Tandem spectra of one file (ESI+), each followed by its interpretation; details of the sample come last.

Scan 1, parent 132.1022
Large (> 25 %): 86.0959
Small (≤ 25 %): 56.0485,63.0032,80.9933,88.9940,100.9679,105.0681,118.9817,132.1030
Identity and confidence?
Ion C6H14NO2+, likely [M+H]+ of C6H13NO2; structure open. Likely class: Carboxylic acids and derivatives. (p = 0.97). tR 0.6 min.
Chance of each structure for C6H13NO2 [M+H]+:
Isoleucine, CCC(C)C(N)C(=O)O: 0.18
N-Methylvaline, CNC(C(=O)O)C(C)C: 0.04
Leucine, CC(C)CC(N)C(=O)O: 0.03
something else: 0.75
Peak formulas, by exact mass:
86.0959 = C5H12N+ loss of CH2O2
132.1030 = C6H14NO2+ (precursor)

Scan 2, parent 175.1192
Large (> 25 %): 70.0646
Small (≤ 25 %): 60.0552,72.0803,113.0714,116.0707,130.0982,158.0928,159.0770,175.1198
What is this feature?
Level 2: Arginine | C6H14N4O2 | [M+H]+ | N=C(N)NCCCC(N)C(=O)O. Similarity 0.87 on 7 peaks. tR 1.2 min.
Peak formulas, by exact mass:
70.0646 = C4H8N+ loss of C2H7N3O2
72.0803 = C4H10N+ loss of C2H5N3O2
116.0707 = C5H10NO2+ (piece *CCCC(N)C(=O)O)
130.0982 = C5H12N3O+ loss of CH3NO
158.0928 = C6H12N3O2+ loss of NH3
175.1198 = C6H15N4O2+ (precursor)

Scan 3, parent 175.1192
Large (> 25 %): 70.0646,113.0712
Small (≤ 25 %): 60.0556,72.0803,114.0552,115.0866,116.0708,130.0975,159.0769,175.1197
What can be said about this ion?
Formula C6H14N4O2, ion [M+H]+. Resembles Arginine (N=C(N)NCCCC(N)C(=O)O) but not peak for peak; possibly an isomer. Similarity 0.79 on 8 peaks. tR 1.2 min.
Peak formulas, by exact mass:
70.0646 = C4H8N+ loss of C2H7N3O2
72.0803 = C4H10N+ loss of C2H5N3O2
116.0708 = C5H10NO2+ loss of CH5N3
130.0975 = C5H12N3O+ loss of CH3NO
175.1197 = C6H15N4O2+ (precursor)

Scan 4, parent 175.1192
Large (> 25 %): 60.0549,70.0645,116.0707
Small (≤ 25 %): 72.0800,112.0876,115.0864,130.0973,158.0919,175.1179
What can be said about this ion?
[M+H]+ of Arginine (C6H14N4O2); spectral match. N=C(N)NCCCC(N)C(=O)O Isomers are not excluded. Compound class: Organic acids and derivatives > Carboxylic acids and derivatives. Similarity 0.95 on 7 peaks. tR 1.2 min.
Peak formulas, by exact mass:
70.0645 = C4H8N+ loss of C2H7N3O2
72.0800 = C4H10N+ loss of C2H5N3O2
112.0876 = C5H10N3+ loss of CH5NO2
116.0707 = C5H10NO2+ (piece *CCCC(N)C(=O)O)
130.0973 = C5H12N3O+ loss of CH3NO
158.0919 = C6H12N3O2+ loss of NH3
175.1179 = C6H15N4O2+ (precursor)

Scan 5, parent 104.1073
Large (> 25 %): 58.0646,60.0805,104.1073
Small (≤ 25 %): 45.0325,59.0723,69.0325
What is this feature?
The ion is C5H14NO+. Likely class: Organonitrogen compounds. Possibly formed in the source. (p = 1.00). tR 1.2 min.
Peak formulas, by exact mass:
58.0646 = C3H8N+ loss of C2H6O
60.0805 = C3H10N+ loss of C2H4O
104.1073 = C5H14NO+ (precursor)

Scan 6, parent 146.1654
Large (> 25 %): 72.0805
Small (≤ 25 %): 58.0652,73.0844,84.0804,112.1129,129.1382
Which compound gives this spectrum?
spermidine, C7H19N3, [M+H]+, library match (level 2). SMILES NCCCCNCCCN Isomers are not excluded. Class: Organic nitrogen compounds > Organonitrogen compounds. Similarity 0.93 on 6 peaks. tR 1.0 min.
Peak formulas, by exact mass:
58.0652 = C3H8N+ loss of C4H12N2
72.0805 = C4H10N+ (piece *CCCCN)
129.1382 = C7H17N2+ loss of NH3

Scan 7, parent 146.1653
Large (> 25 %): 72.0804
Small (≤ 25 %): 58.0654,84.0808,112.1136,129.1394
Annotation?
C7H19N3, seen as [M+H]+. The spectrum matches spermidine, NCCCCNCCCN (MSI level 2). No standard was run, so an isomer is possible. tR 1.0 min.
Peak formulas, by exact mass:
58.0654 = C3H8N+ loss of C4H12N2
72.0804 = C4H10N+ (piece *CCCCN)
129.1394 = C7H17N2+ loss of NH3

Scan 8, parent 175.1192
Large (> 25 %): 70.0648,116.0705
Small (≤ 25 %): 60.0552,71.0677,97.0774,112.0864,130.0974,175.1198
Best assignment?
Arginine, C6H14N4O2, [M+H]+, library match (level 2). SMILES N=C(N)NCCCC(N)C(=O)O Stereochemistry is not determined. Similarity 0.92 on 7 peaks. tR 1.1 min.
Peak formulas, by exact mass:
70.0648 = C4H8N+ loss of C2H7N3O2
112.0864 = C5H10N3+ loss of CH5NO2
116.0705 = C5H10NO2+ (piece *CCCC(N)C(=O)O)
130.0974 = C5H12N3O+ loss of CH3NO
175.1198 = C6H15N4O2+ (precursor)

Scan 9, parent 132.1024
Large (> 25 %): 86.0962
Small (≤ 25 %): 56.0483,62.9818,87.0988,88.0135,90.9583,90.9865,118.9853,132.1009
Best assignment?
Ion C6H14NO2+, likely [M+H]+ of C6H13NO2; structure open. Likely class: Carboxylic acids and derivatives. (p = 0.95). tR 0.6 min.
Chance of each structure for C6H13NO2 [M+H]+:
Leucine, CC(C)CC(N)C(=O)O: 0.15
something else: 0.85
Peak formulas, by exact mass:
86.0962 = C5H12N+ loss of CH2O2
132.1009 = C6H14NO2+ (precursor)

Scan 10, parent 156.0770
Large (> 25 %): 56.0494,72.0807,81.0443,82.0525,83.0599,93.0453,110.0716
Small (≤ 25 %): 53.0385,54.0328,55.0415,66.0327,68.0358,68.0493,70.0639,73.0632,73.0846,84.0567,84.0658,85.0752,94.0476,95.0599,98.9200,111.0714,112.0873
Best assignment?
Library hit: histidine; C6H9N3O2; [M+H]+; NC(Cc1c[nH]cn1)C(=O)O. A positional isomer or stereoisomer could give the same spectrum. Compound class: Organic acids and derivatives > Carboxylic acids and derivatives. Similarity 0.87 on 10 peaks. tR 1.2 min.
Peak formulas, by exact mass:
56.0494 = C3H6N+ loss of C3H4N2O2
68.0493 = C4H6N+ loss of C2H4N2O2
81.0443 = C4H5N2+ (piece *Cc1c[nH]cn1)
83.0599 = C4H7N2+ (piece *Cc1c[nH]cn1)
93.0453 = C5H5N2+ loss of CH5NO2
95.0599 = C5H7N2+ loss of CH3NO2
110.0716 = C5H8N3+ histidine immonium

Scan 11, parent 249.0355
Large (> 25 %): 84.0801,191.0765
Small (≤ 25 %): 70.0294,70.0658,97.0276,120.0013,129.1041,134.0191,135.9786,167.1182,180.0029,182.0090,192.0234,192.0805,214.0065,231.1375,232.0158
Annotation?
Unassigned. tR 1.2 min.

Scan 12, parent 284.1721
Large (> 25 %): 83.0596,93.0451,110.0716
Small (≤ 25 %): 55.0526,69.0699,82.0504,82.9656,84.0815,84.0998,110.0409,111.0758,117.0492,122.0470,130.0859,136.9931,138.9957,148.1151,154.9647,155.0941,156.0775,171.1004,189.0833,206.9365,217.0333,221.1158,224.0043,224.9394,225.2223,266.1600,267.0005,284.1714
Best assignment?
Ion C12H22N5O3+, likely [M+H]+ of C12H21N5O3; structure open. (p = 0.93). tR 1.1 min.
Chance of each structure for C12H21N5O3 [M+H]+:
Histidinyl-Lysine, NCCCCC(NC(=O)C(N)Cc1c[nH]cn1)C(=O)O: 0.32
lysylhistidine, NCCCCC(N)C(=O)NC(Cc1cnc[nH]1)C(=O)O: 0.14
something else: 0.54
Peak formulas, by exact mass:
69.0699 = C5H9+
83.0596 = C4H7N2+
84.0815 = C5H10N+
93.0451 = C5H5N2+ loss of C7H17N3O3
110.0716 = C5H8N3+ loss of C7H14N2O3
130.0859 = C6H12NO2+ loss of C6H10N4O
156.0775 = C6H10N3O2+ loss of C6H12N2O
284.1714 = C12H22N5O3+ (precursor)

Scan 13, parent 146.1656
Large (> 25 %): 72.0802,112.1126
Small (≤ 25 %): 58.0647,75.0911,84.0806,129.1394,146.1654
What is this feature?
[M+H]+ of C7H19N3: spermidine, NCCCCNCCCN. Likely class: Organonitrogen compounds. (p = 0.95). tR 1.0 min.
Chance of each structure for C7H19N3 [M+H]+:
spermidine, NCCCCNCCCN: 0.95
something else: 0.05
Peak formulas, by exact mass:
58.0647 = C3H8N+ loss of C4H12N2
72.0802 = C4H10N+ (piece *CCCCN)
75.0911 = C3H11N2+ loss of C4H9N
129.1394 = C7H17N2+ loss of NH3
146.1654 = C7H20N3+ (precursor)

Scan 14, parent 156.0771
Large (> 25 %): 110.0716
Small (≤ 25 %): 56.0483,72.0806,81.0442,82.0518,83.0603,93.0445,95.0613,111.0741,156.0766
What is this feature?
[M+H]+, C6H9N3O2, NC(Cc1c[nH]cn1)C(=O)O, histidine [level 2] Isomers are not excluded. Compound class: Carboxylic acids and derivatives. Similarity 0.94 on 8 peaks. tR 1.2 min.
Peak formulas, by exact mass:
81.0442 = C4H5N2+ (piece *Cc1c[nH]cn1)
83.0603 = C4H7N2+ (piece *Cc1c[nH]cn1)
93.0445 = C5H5N2+ loss of CH5NO2
95.0613 = C5H7N2+ loss of CH3NO2
110.0716 = C5H8N3+ histidine immonium
156.0766 = C6H10N3O2+ (precursor)

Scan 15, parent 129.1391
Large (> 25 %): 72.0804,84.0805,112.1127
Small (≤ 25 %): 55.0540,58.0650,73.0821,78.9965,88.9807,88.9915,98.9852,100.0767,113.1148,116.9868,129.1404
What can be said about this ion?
The ion is C7H17N2+. Likely class: Organonitrogen compounds. (p = 1.00). tR 1.0 min.
Chance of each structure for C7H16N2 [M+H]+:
3-pyrrolidin-1-ylpropan-1-amine, NCCCN1CCCC1: 0.38
something else: 0.62
Peak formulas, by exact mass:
55.0540 = C4H7+ loss of C3H10N2
58.0650 = C3H8N+ loss of C4H9N
72.0804 = C4H10N+ loss of C3H7N
84.0805 = C5H10N+ loss of C2H7N
112.1127 = C7H14N+ loss of NH3
129.1404 = C7H17N2+ (precursor)

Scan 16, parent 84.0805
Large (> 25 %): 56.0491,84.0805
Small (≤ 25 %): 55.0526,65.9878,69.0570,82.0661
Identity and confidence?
The ion is C5H10N+. (p = 1.00). tR 1.0 min.
Peak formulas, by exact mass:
56.0491 = C3H6N+ loss of C2H4
84.0805 = C5H10N+ (precursor)

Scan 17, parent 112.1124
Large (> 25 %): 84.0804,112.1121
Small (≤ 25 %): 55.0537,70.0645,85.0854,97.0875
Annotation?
The ion is C7H14N+. Possibly formed in the source. (p = 1.00). tR 1.0 min.
Peak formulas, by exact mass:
55.0537 = C4H7+ loss of C3H7N
70.0645 = C4H8N+ loss of C3H6
84.0804 = C5H10N+ loss of C2H4
112.1121 = C7H14N+ (precursor)

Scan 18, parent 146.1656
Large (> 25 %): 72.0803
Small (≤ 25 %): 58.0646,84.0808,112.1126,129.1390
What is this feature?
C7H19N3, seen as [M+H]+. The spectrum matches spermidine, NCCCCNCCCN (MSI level 2). A positional isomer or stereoisomer could give the same spectrum. tR 1.0 min.
Peak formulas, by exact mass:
58.0646 = C3H8N+ loss of C4H12N2
72.0803 = C4H10N+ (piece *CCCCN)
129.1390 = C7H17N2+ loss of NH3

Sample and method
Sample origin: Pseudomonas aeruginosa
MS platform: timsTOF Pro
Preparation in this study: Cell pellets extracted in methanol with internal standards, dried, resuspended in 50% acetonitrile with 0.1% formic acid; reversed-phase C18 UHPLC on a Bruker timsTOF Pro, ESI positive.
Sample: time: grown to OD600 about 2; extract: methanol; material: bacterial cell pellet; strain: isolate MHH16563; method: reversed-phase C18 LC-MS, ESI positive, timsTOF Pro; medium: LB medium
Data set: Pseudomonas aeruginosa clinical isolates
